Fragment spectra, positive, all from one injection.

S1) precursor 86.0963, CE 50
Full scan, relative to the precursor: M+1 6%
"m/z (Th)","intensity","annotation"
"86.0963","1000","C5H12N+ precursor"
"44.0494","942","C2H6N+ loss of C3H6"
"69.0698","627","C5H9+ loss of NH3"
"41.0385","262","C3H5+ loss of C2H7N"
"57.0571","127",""
"43.0541","58","C3H7+ loss of C2H5N"
"58.0651","47","C3H8N+ loss of C2H4"
"42.0338","26",""
"56.0495","22",""
Interpretation: The ion is C5H12N+. (p = 1.00). Elutes at 321 s.

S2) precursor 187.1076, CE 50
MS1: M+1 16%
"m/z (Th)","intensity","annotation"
"72.0807","1000","C4H10N+"
"60.0443","551","C2H6NO+"
"70.0650","201","C4H8N+"
"159.1126","164","C7H15N2O2+ loss of CO"
"114.0916","142","C6H12NO+ loss of C2H3NO2"
"55.0542","103","C4H7+"
"87.0554","81","C3H7N2O+"
"86.0965","58","C5H12N+"
"95.0868","29",""
"56.0494","29",""
"96.0804","27",""
"85.0038","20",""
"177.8855","20",""
Interpretation: The ion is C8H15N2O3+. Likely class: Carboxylic acids and derivatives. Possibly formed in the source. (p = 1.00). Elutes at 321 s.

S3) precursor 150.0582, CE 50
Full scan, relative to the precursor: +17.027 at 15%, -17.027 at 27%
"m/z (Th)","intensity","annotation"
"56.0494","1000","C3H6N+ loss of C2H6O2S"
"61.0106","805","C2H5S+ loss of C3H7NO2"
"104.0525","351","C4H10NS+ loss of CH2O2"
"133.0319","213","C5H9O2S+ loss of NH3"
"102.0550","142","C4H8NO2+ loss of CH4S"
"87.0263","84",""
Interpretation: C5H11NO2S, seen as [M+H]+. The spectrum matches Methionine, CSCCC(N)C(=O)O (MSI level 2). (Organic acids and derivatives > Carboxylic acids and derivatives). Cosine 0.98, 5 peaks. Elutes at 321 s.

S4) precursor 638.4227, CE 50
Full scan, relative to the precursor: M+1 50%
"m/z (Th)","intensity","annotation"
"70.0650","1000","C4H8N+"
"213.1231","809","C10H17N2O3+"
"72.0805","158","C4H10N+"
"211.1425","158","C9H17N5O+•"
"116.0707","154","C5H10NO2+"
"443.9631","119",""
Interpretation: C31H56N7O7+; most likely C31H55N7O7 as [M+H]+. No structure assigned. Likely class: Polypeptides. (p = 0.92). Elutes at 321 s.

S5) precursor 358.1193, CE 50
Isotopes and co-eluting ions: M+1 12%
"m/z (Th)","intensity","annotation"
"70.0650","1000","C4H8N+"
"86.0966","700","C5H12N+"
"84.0446","331","C4H6NO+"
"211.1082","271","C10H15N2O3+"
"209.0560","248",""
"104.9923","236",""
"181.0630","233","C8H14KO2+"
"51.9068","200",""
Interpretation: C13H25KN3O4S+; most likely C13H25N3O4S as [M+K]+. No structure assigned. Likely class: Carboxylic acids and derivatives. Another ion of the same compound would help confirm this. (p = 0.92). Elutes at 321 s.

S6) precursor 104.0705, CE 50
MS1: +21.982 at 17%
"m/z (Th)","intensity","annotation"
"56.0494","1000","C3H6N+ loss of CH4O2"
"61.0107","687",""
"60.0808","299","C3H10N+ loss of CO2"
"45.0334","120","C2H5O+ loss of C2H5NO"
"58.0653","103","C3H8N+ loss of CH2O2"
"57.0336","67","C3H5O+ loss of CH5NO"
"104.0705","62","C4H10NO2+ precursor"
Interpretation: C4H10NO2+; most likely C4H9NO2 as [M+H]+. No structure assigned. (p = 0.99). Elutes at 322 s.

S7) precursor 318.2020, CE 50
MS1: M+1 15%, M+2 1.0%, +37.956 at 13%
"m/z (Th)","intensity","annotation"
"72.0807","1000","C4H10N+"
"159.1126","924","C7H15N2O2+"
"60.0443","512","C2H6NO+"
"86.0964","509","C5H12N+"
"173.1284","398","C8H17N2O2+"
"114.0913","203","C6H12NO+"
"87.0552","191","C3H7N2O+"
"55.0541","104","C4H7+"
"128.1071","56","C7H14NO+"
"187.1086","45","C8H15N2O3+"
"96.0808","43","C6H10N+"
"132.1022","29",""
"70.0283","26",""
"231.1703","23",""
"53.0570","22",""
Interpretation: C14H28N3O5+; most likely C14H27N3O5 as [M+H]+. No structure assigned. Likely class: Carboxylic acids and derivatives. (p = 0.99). Elutes at 322 s.
Chance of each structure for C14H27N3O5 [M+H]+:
- Ser-Val-Leu, CC(C)CC(NC(=O)C(NC(=O)C(N)CO)C(C)C)C(=O)O: 12%
- Ser-Leu-Val, CC(C)CC(NC(=O)C(N)CO)C(=O)NC(C(=O)O)C(C)C: 6%
- Ser-Val-Ile, CCC(C)C(NC(=O)C(NC(=O)C(N)CO)C(C)C)C(=O)O: 4%
- not listed: 78%

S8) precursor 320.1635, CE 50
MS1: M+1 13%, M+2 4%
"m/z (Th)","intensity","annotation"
"86.0963","1000","C5H12N+"
"172.1154","713","C9H18NS+"
"61.0105","575","C2H5S+"
"104.0528","526","C4H10NS+"
"56.0494","501","C3H6N+"
"217.1370","468","C10H21N2OS+"
"71.0855","142","C5H11+"
"124.1119","117","C8H14N+"
"72.0806","94","C4H10N+"
"69.0698","87","C5H9+"
"189.1233","76","C8H17N2O3+"
"159.1129","55","C7H15N2O2+"
"89.0421","52","C4H9S+"
"74.0600","51","C3H8NO+"
"60.0444","48","C2H6NO+"
"84.0808","47","C5H10N+"
"143.1172","42","C7H15N2O+"
"96.0802","39",""
Interpretation: C13H26N3O4S+; most likely C13H25N3O4S as [M+H]+. No structure assigned. Likely class: Carboxylic acids and derivatives. (p = 1.00). Elutes at 322 s.
Chance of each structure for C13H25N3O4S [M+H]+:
- Met-Ile-Gly, CCC(C)C(NC(=O)C(N)CCSC)C(=O)NCC(=O)O: 35%
- Met-Leu-Gly, CSCCC(N)C(=O)NC(CC(C)C)C(=O)NCC(=O)O: 8%
- not listed: 57%

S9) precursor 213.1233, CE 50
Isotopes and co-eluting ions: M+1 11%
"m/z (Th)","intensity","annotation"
"70.0650","1000","C4H8N+"
"116.0706","101","C5H10NO2+ loss of C5H7NO"
"213.1233","86","C10H17N2O3+ precursor"
"135.0913","39",""
"86.0964","32",""
"121.0762","31",""
"72.0807","25",""
Interpretation: The ion is C10H17N2O3+. Likely class: Carboxylic acids and derivatives. Possibly formed in the source. (p = 1.00). Elutes at 322 s.

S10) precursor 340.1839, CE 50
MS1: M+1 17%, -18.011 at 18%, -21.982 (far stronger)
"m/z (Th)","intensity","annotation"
"340.1837","1000","C14H27N3NaO5+ precursor"
"227.1000","869","C8H16N2NaO4+"
"241.1160","420","C9H18N2NaO4+ loss of C5H9NO"
"128.0318","252","C3H7NNaO3+"
"154.0841","91","C6H13NNaO2+"
"181.0949","83","C7H14N2NaO2+"
"82.0267","74","C2H5NNaO+"
"310.1731","65","C13H25N3NaO4+ loss of CH2O"
"140.8355","54",""
Interpretation: C14H27N3NaO5+; most likely C14H27N3O5 as [M+Na]+. No structure assigned. (p = 1.00). Elutes at 322 s.
Chance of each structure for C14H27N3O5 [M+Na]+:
- Val-Ser-Leu, CC(C)CC(NC(=O)C(CO)NC(=O)C(N)C(C)C)C(=O)O: 13%
- Val-Ser-Ile, CCC(C)C(NC(=O)C(CO)NC(=O)C(N)C(C)C)C(=O)O: 5%
- Ser-Val-Leu, CC(C)CC(NC(=O)C(NC(=O)C(N)CO)C(C)C)C(=O)O: 4%
- not listed: 78%

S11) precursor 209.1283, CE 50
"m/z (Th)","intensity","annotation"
"70.0650","1000","C4H8N+"
"125.0709","985","C6H9N2O+ loss of C5H8O"
"209.1288","942","C11H17N2O2+ precursor"
"110.0712","782",""
"84.0807","442","C5H10N+"
"154.0736","356","C7H10N2O2+•"
"82.0524","262",""
"136.0869","248",""
"181.1118","124",""
"181.1316","116",""
"166.0609","90",""
"112.0760","78",""
"98.0602","69","C5H8NO+"
"153.0658","63","C7H9N2O2+ loss of C4H8"
"95.0603","63","C5H7N2+"
"192.0772","61",""
"81.0450","52","C4H5N2+"
"84.0444","48","C4H6NO+"
Interpretation: The ion is C11H17N2O2+. Likely class: Carboxylic acids and derivatives. (p = 0.99). Elutes at 322 s.

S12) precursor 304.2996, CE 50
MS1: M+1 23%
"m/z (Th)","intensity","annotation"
"91.0542","1000","C7H7+"
"58.0650","327","C3H8N+"
"304.3001","313","C21H38N+ precursor"
"212.2374","254","C14H30N+ loss of C7H8"
"245.1291","71",""
"98.0600","37",""
"70.0653","28",""
"120.0811","27",""
"217.1349","25",""
"94.9780","20",""
Interpretation: The ion is C21H38N+. Likely class: Benzene and substituted derivatives. (p = 1.00). Elutes at 322 s.

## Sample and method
Species: Escherichia coli
Instrument: Thermo Orbitrap Exploris 240
Dose: 4x MIC
Material: culture supernatant
Time: 4 h
Strain: clinical isolate
Data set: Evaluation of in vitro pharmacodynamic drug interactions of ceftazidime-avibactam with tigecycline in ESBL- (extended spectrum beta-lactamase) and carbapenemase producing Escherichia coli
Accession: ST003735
